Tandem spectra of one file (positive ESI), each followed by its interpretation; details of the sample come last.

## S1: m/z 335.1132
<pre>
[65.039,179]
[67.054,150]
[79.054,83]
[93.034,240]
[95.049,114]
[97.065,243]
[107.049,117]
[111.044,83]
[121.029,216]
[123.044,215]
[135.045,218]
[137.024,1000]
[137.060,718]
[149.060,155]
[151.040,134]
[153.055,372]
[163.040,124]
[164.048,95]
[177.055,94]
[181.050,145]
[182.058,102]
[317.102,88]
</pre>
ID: C17H19O7+; most likely C17H18O7 as [M+H]+. No structure assigned. Confidence 0.82. tR 3.8 min.
Candidates for C17H18O7 [M+H]+, with the chance of each: COc1cc(CO)ccc1OC(CO)C(=O)c1ccc(O)c(O)c1 (in silico) 0.19 | something else 0.81
Peak formulas, by exact mass: 317.102 C17H17O6+ (H2O lost) | 182.058 C9H10O4+• | 181.050 C9H9O4+ (C8H10O3 lost) | 177.055 C10H9O3+ (C7H10O4 lost) | 163.040 C9H7O3+ (C8H12O4 lost) | 153.055 C8H9O3+ (C9H10O4 lost) | 151.040 C8H7O3+ (C9H12O4 lost) | 149.060 C9H9O2+ (C8H10O5 lost) | 137.060 C8H9O2+ (C9H10O5 lost) | 137.024 C7H5O3+ (C10H14O4 lost) | 135.045 C8H7O2+ | 123.044 C7H7O2+ | 121.029 C7H5O2+ | 111.044 C6H7O2+ | 107.049 C7H7O+ | 97.065 C6H9O+ | 95.049 C6H7O+ | 93.034 C6H5O+ | 79.054 C6H7+ | 67.054 C5H7+ | 65.039 C5H5+

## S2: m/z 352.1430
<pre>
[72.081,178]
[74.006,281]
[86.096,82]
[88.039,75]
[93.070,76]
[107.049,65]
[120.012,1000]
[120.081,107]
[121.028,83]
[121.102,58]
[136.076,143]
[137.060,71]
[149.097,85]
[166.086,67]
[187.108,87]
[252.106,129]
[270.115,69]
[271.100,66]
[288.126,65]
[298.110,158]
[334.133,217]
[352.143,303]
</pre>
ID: Best ion formula, uncertain: C14H26NO7S+. Confidence 0.71. tR 3.9 min.
Peak formulas, by exact mass: 352.143 precursor | 334.133 C14H24NO6S+ (H2O lost) | 298.110 C14H20NO4S+ (3 H2O lost) | 288.126 C13H22NO4S+ (CH2O2 + H2O lost) | 271.100 C13H19O4S+ (CH7NO3 lost) | 270.115 C13H20NO3S+ (CH6O4 lost) | 252.106 C13H18NO2S+ (CH8O5 lost) | 166.086 C9H12NO2+ (C5H14O5S lost) | 149.097 C10H13O+ | 137.060 C8H9O2+ | 136.076 C8H10NO+ | 121.102 C9H13+ | 121.028 C7H5O2+ | 120.081 C8H10N+ | 120.012 C3H6NO2S+ | 107.049 C7H7O+ | 93.070 C7H9+ | 88.039 C3H6NO2+ | 86.096 C5H12N+ | 74.006 C2H4NS+ | 72.081 C4H10N+

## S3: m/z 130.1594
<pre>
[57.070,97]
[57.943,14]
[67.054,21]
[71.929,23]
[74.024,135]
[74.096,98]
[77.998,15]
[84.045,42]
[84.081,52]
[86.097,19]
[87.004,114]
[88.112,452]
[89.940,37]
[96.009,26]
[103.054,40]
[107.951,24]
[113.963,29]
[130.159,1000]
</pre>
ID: Ion formula C8H20N+; adduct and structure open. Likely class: Organonitrogen compounds. Confidence 1.00. tR 3.9 min.
Peak formulas, by exact mass: 130.159 precursor | 88.112 C5H14N+ (C3H6 lost) | 86.097 C5H12N+ (C3H8 lost) | 74.096 C4H12N+ (C4H8 lost) | 57.070 C4H9+ (C4H11N lost)

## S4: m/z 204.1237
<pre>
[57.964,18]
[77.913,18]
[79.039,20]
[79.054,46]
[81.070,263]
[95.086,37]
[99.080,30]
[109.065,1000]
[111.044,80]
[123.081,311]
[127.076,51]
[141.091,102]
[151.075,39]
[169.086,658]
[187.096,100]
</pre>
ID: Ion formula C9H18NO4+; adduct and structure open. Likely class: Lactones. Confidence 1.00. tR 3.9 min.
Peak formulas, by exact mass: 187.096 C9H15O4+ (NH3 lost) | 169.086 C9H13O3+ (H2O + NH3 lost) | 141.091 C8H13O2+ (CH5NO2 lost) | 127.076 C7H11O2+ (C2H7NO2 lost) | 123.081 C8H11O+ (CH7NO3 lost) | 111.044 C6H7O2+ (C3H11NO2 lost) | 109.065 C7H9O+ (C2H9NO3 lost) | 81.070 C6H9+ (C3H9NO4 lost) | 79.054 C6H7+ (C3H11NO4 lost)

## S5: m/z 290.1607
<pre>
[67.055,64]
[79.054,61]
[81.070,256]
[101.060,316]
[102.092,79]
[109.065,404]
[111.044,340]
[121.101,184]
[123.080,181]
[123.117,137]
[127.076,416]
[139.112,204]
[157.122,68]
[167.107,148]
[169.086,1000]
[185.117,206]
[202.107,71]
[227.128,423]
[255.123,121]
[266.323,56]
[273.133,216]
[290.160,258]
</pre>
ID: Ion formula C13H24NO6+; adduct and structure open. Confidence 0.99. tR 3.9 min.
Peak formulas, by exact mass: 290.160 precursor | 273.133 C13H21O6+ (NH3 lost) | 255.123 C13H19O5+ (H2O + NH3 lost) | 227.128 C12H19O4+ (CH5NO2 lost) | 202.107 C9H16NO4+ (C4H8O2 lost) | 185.117 C10H17O3+ (C3H7NO3 lost) | 169.086 C9H13O3+ (C4H11NO3 lost) | 167.107 C10H15O2+ (C3H9NO4 lost) | 157.122 C9H17O2+ (C4H7NO4 lost) | 139.112 C9H15O+ (C4H9NO5 lost) | 127.076 C7H11O2+ (C6H13NO4 lost) | 123.117 C9H15+ (C4H9NO6 lost) | 123.080 C8H11O+ (C5H13NO5 lost) | 121.101 C9H13+ (C4H11NO6 lost) | 111.044 C6H7O2+ (C7H17NO4 lost) | 109.065 C7H9O+ (C6H15NO5 lost) | 101.060 C5H9O2+ (C8H15NO4 lost) | 81.070 C6H9+ | 79.054 C6H7+ | 67.055 C5H7+

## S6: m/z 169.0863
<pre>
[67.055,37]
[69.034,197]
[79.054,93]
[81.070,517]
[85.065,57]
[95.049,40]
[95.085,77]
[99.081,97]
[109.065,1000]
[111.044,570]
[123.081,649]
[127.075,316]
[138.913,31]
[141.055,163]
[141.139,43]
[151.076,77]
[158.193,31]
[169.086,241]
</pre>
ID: Ion formula C9H13O3+; adduct and structure open. Confidence 1.00. tR 3.9 min.
Peak formulas, by exact mass: 169.086 precursor | 151.076 C9H11O2+ (H2O lost) | 141.055 C7H9O3+ (C2H4 lost) | 127.075 C7H11O2+ (C2H2O lost) | 123.081 C8H11O+ (CH2O2 lost) | 111.044 C6H7O2+ (C3H6O lost) | 109.065 C7H9O+ (C2H4O2 lost) | 99.081 C6H11O+ (C3H2O2 lost) | 95.085 C7H11+ (C2H2O3 lost) | 95.049 C6H7O+ (C3H6O2 lost) | 85.065 C5H9O+ (C4H4O2 lost) | 81.070 C6H9+ (C3H4O3 lost) | 79.054 C6H7+ (C3H6O3 lost) | 69.034 C4H5O+ (C5H8O2 lost)

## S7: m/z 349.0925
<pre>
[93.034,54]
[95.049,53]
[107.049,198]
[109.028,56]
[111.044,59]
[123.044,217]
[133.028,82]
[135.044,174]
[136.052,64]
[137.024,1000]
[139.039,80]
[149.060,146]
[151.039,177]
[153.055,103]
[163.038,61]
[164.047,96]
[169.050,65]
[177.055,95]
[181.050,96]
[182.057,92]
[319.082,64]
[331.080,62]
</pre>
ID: C17H17O8+; most likely C17H16O8 as [M+H]+. No structure assigned. Confidence 0.96. tR 4.0 min.
Candidates for C17H16O8 [M+H]+, with the chance of each: COc1cc(C(=O)O)ccc1OC(CO)C(=O)c1ccc(O)c(O)c1 (in silico) 0.10 | crassifogenin C, O=C(c1ccc(O)c(O)c1)C(O)CC1(c2ccc(O)c(O)c2)OC1O 0.05 | something else 0.85
Peak formulas, by exact mass: 331.080 C17H15O7+ (H2O lost) | 319.082 C16H15O7+ (CH2O lost) | 181.050 C9H9O4+ (C8H8O4 lost) | 177.055 C10H9O3+ (C7H8O5 lost) | 169.050 C8H9O4+ (C9H8O4 lost) | 163.038 C9H7O3+ (C8H10O5 lost) | 153.055 C8H9O3+ (C9H8O5 lost) | 151.039 C8H7O3+ (C9H10O5 lost) | 149.060 C9H9O2+ | 139.039 C7H7O3+ | 137.024 C7H5O3+ | 135.044 C8H7O2+ | 133.028 C8H5O2+ | 123.044 C7H7O2+ | 111.044 C6H7O2+ | 109.028 C6H5O2+ | 107.049 C7H7O+ | 95.049 C6H7O+ | 93.034 C6H5O+

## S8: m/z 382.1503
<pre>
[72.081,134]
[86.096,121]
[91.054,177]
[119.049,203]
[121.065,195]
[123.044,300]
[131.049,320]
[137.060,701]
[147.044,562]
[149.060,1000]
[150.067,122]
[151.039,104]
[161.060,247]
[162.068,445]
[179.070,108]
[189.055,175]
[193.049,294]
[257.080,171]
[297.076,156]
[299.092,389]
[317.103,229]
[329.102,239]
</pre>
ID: C18H24NO8+; most likely C18H20O8 as [M+NH4]+. No structure assigned. Confidence 0.90. tR 4.0 min.
Peak formulas, by exact mass: 329.102 C18H17O6+ (2 H2O + NH3 lost) | 317.103 C17H17O6+ (CH7NO2 lost) | 299.092 C17H15O5+ (CH9NO3 lost) | 297.076 C17H13O5+ (CH11NO3 lost) | 257.080 C15H13O4+ (C3H11NO4 lost) | 193.049 C10H9O4+ (C8H15NO4 lost) | 189.055 C11H9O3+ (C7H15NO5 lost) | 179.070 C10H11O3+ | 162.068 C10H10O2+• | 161.060 C10H9O2+ | 151.039 C8H7O3+ | 150.067 C9H10O2+• | 149.060 C9H9O2+ | 147.044 C9H7O2+ | 137.060 C8H9O2+ | 131.049 C9H7O+ | 123.044 C7H7O2+ | 121.065 C8H9O+ | 119.049 C8H7O+ | 91.054 C7H7+

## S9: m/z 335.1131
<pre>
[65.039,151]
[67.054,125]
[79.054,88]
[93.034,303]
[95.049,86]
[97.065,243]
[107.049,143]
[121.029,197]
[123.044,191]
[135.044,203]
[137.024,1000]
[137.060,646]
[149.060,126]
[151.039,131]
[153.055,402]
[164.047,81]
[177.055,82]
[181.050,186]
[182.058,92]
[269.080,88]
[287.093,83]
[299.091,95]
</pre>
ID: C17H19O7+; most likely C17H18O7 as [M+H]+. No structure assigned. Confidence 0.82. tR 3.9 min.
Candidates for C17H18O7 [M+H]+, with the chance of each: COc1cc(CO)ccc1OC(CO)C(=O)c1ccc(O)c(O)c1 (in silico) 0.19 | something else 0.81
Peak formulas, by exact mass: 299.091 C17H15O5+ (2 H2O lost) | 287.093 C16H15O5+ (CH4O2 lost) | 269.080 C16H13O4+ (CH6O3 lost) | 181.050 C9H9O4+ (C8H10O3 lost) | 177.055 C10H9O3+ (C7H10O4 lost) | 153.055 C8H9O3+ (C9H10O4 lost) | 151.039 C8H7O3+ (C9H12O4 lost) | 149.060 C9H9O2+ (C8H10O5 lost) | 137.060 C8H9O2+ (C9H10O5 lost) | 137.024 C7H5O3+ (C10H14O4 lost) | 135.044 C8H7O2+ | 123.044 C7H7O2+ | 121.029 C7H5O2+ | 107.049 C7H7O+ | 97.065 C6H9O+ | 95.049 C6H7O+ | 93.034 C6H5O+ | 79.054 C6H7+ | 67.054 C5H7+ | 65.039 C5H5+

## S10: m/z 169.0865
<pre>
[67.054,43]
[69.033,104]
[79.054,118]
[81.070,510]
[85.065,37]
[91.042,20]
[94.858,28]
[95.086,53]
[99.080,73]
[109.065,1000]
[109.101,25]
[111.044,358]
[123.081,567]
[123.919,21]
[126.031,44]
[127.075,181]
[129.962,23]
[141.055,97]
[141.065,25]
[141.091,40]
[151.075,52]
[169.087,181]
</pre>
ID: Ion formula C9H13O3+; adduct and structure open. Confidence 1.00. tR 3.9 min.
Peak formulas, by exact mass: 169.087 precursor | 151.075 C9H11O2+ (H2O lost) | 141.091 C8H13O2+ (CO lost) | 141.055 C7H9O3+ (C2H4 lost) | 127.075 C7H11O2+ (C2H2O lost) | 123.081 C8H11O+ (CH2O2 lost) | 111.044 C6H7O2+ (C3H6O lost) | 109.065 C7H9O+ (C2H4O2 lost) | 99.080 C6H11O+ (C3H2O2 lost) | 95.086 C7H11+ (C2H2O3 lost) | 81.070 C6H9+ (C3H4O3 lost) | 79.054 C6H7+ (C3H6O3 lost) | 69.033 C4H5O+ (C5H8O2 lost) | 67.054 C5H7+ (C4H6O3 lost)

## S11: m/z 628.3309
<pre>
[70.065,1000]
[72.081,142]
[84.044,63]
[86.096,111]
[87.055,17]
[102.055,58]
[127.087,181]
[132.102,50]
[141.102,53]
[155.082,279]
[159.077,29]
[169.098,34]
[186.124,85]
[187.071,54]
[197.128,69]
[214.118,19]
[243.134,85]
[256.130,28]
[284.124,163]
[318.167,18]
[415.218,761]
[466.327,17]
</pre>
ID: C27H46N7O10+; most likely C27H45N7O10 as [M+H]+. No structure assigned. Likely class: Carboxylic acids and derivatives. Confidence 0.93. tR 3.8 min.
Peak formulas, by exact mass: 415.218 C18H31N4O7+ | 284.124 C12H18N3O5+ | 243.134 C11H19N2O4+ | 197.128 C10H17N2O2+ | 187.071 C7H11N2O4+ | 186.124 C8H16N3O2+ | 155.082 C7H11N2O2+ | 141.102 C7H13N2O+ | 132.102 C6H14NO2+ | 127.087 C6H11N2O+ | 102.055 C4H8NO2+ | 86.096 C5H12N+ | 84.044 C4H6NO+ | 72.081 C4H10N+ | 70.065 C4H8N+

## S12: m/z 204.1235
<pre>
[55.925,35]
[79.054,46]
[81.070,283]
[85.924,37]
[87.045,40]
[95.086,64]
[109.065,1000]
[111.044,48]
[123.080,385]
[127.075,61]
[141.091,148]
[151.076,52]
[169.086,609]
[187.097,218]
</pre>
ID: Ion formula C9H18NO4+; adduct and structure open. Likely class: Lactones. Confidence 1.00. tR 3.9 min.
Peak formulas, by exact mass: 187.097 C9H15O4+ (NH3 lost) | 169.086 C9H13O3+ (H2O + NH3 lost) | 141.091 C8H13O2+ (CH5NO2 lost) | 127.075 C7H11O2+ (C2H7NO2 lost) | 123.080 C8H11O+ (CH7NO3 lost) | 111.044 C6H7O2+ (C3H11NO2 lost) | 109.065 C7H9O+ (C2H9NO3 lost) | 95.086 C7H11+ (C2H7NO4 lost) | 81.070 C6H9+ (C3H9NO4 lost) | 79.054 C6H7+ (C3H11NO4 lost)

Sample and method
Organism: Mus musculus
MS platform: Q Exactive
Dataset: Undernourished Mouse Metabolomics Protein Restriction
